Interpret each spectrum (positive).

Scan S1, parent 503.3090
strong (>30%): 177.114 [C8H17O4+] 133.087 [C6H13O3+] 89.061 [C4H9O2+]
medium (5-30%): 265.144 261.114 251.129 215.025 181.050 177.018 134.090 90.065 87.046 [C4H7O2+]
weak (<5%): 329.065 295.152 263.126 135.095 131.069 [C6H11O3+] 107.071 [C4H11O3+]
[M+H]+ of C22H46O12. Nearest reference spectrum undecaethylene glycol, C(COCCOCCOCCOCCOCCOCCO)OCCOCCOCCOCCO; the fit is partial, so an isomer is as likely. Class: Organic oxygen compounds > Organooxygen compounds. tR 193 s.

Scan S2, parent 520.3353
strong (>30%): 177.113 [C8H17O4+ from *CCOCCOCCOCCO] 133.087 [C6H13O3+ from *CCOCCOCCO] 89.061 [C4H9O2+ from *CCOCCO]
medium (5-30%): 503.309 [C22H47O12+ (loss of NH3)] 221.139 [C10H21O5+ from *CCOCCOCCOCCOCCO] 134.090 131.073 [C6H11O3+] 87.045 [C4H7O2+]
weak (<5%): 504.314 337.106 265.144 178.116 175.097 [C8H15O4+] 90.064
C22H46O12, seen as [M+NH4]+. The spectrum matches undecaethylene glycol, OCCOCCOCCOCCOCCOCCOCCOCCOCCOCCOCCO (MSI level 2). No standard was run, so an isomer is possible. Class: Organic oxygen compounds > Organooxygen compounds. tR 193 s.

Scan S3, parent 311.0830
strong (>30%): 156.078 [C6H10N3O2+] 156.013 [C6H6NO2S+] 108.045 [C6H6NO+]
medium (5-30%): 311.083 [precursor] 245.105 [C12H13N4O2+ (loss of H2O2S)] 218.024 [C6H8N3O4S+ (loss of C6H7N)] 173.059 157.081 155.070 154.062 [C6H8N3O2+] 92.050 [C6H6N+]
weak (<5%): 230.081 141.054 127.051 125.060 110.061
The ion is C12H15N4O4S+. Class: Benzene and substituted derivatives. (p = 1.00). tR 234 s.

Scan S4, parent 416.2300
strong (>30%): 216.125 [C10H18NO4+] 202.108 [C9H16NO4+] 145.050 [C6H9O4+]
medium (5-30%): 416.229 [precursor] 228.123 [C11H18NO4+] 217.126 203.112 159.067 [C7H11O4+] 133.086 [C6H13O3+] 123.118 [C9H15+] 115.040 [C5H7O3+] 102.092 [C5H12NO+] 99.045 [C5H7O2+] 89.061 [C4H9O2+]
weak (<5%): 242.141 [C12H20NO4+] 176.092 162.077 [C6H12NO4+] 81.072 [C6H9+]
C20H34NO8+; most likely C20H33NO8 as [M+H]+. No structure assigned. (p = 0.96). tR 178 s.

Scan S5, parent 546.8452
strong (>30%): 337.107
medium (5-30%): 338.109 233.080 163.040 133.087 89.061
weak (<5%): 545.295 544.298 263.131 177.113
Unknown. tR 241 s.

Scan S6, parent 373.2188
strong (>30%): 211.171 [C13H23O2+] 193.159 [C13H21O+] 175.151 [C13H19+] 151.150 [C11H19+] 149.061 137.098 [C9H13O+] 135.117 [C10H15+] 133.087 109.102 [C8H13+] 89.061
medium (5-30%): 177.113 151.113 [C10H15O+] 149.134 [C11H17+] 121.102 [C9H13+] 109.065 [C7H9O+] 107.086 [C8H11+] 107.049 95.086 [C7H11+]
C19H32O7, [M+H]+: CC1=C(CCC(C)OC2OC(CO)C(O)C(O)C2O)C(C)(C)CC(=O)C1 or an isomer (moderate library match). The isomer 3,5,5-Trimethyl-4-[3-(beta-D-glucopyranosyloxy)butyl]-2-cyclohexene-1-one (CC1=CC(=O)CC(C)(C)C1CCC(C)OC1OC(CO)C(O)C(O)C1O) fits about as well. tR 216 s.

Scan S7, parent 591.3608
strong (>30%): 177.113 [C8H17O4+] 133.087 [C6H13O3+] 89.061 [C4H9O2+]
medium (5-30%): 301.130 275.090 267.158 221.140 [C10H21O5+] 175.098 [C8H15O4+] 134.091 131.071 [C6H11O3+] 87.045 [C4H7O2+]
weak (<5%): 346.119 117.091 [C6H13O2+]
Level 3: C26H54O14 | [M+H]+ | HO-PEG13-OH or isomer | OCCOCCOCCOCCOCCOCCOCCOCCOCCOCCOCCOCCOCCO. tR 204 s.

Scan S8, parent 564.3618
strong (>30%): 177.114 [C8H17O4+] 133.087 [C6H13O3+] 89.061 [C4H9O2+]
medium (5-30%): 564.365 [precursor] 548.336 547.335 [C24H51O13+ (loss of NH3)] 337.107 221.140 [C10H21O5+] 134.089
weak (<5%): 309.191 [C14H29O7+] 265.165 [C12H25O6+] 178.117 131.070 [C6H11O3+] 90.065 87.045 [C4H7O2+]
Level 3: C24H50O13 | [M+NH4]+ | dodecaethylene glycol or isomer | OCCOCCOCCOCCOCCOCCOCCOCCOCCOCCOCCOCCO. tR 198 s.

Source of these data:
Sample origin: Homo sapiens
Instrument: maXis
Study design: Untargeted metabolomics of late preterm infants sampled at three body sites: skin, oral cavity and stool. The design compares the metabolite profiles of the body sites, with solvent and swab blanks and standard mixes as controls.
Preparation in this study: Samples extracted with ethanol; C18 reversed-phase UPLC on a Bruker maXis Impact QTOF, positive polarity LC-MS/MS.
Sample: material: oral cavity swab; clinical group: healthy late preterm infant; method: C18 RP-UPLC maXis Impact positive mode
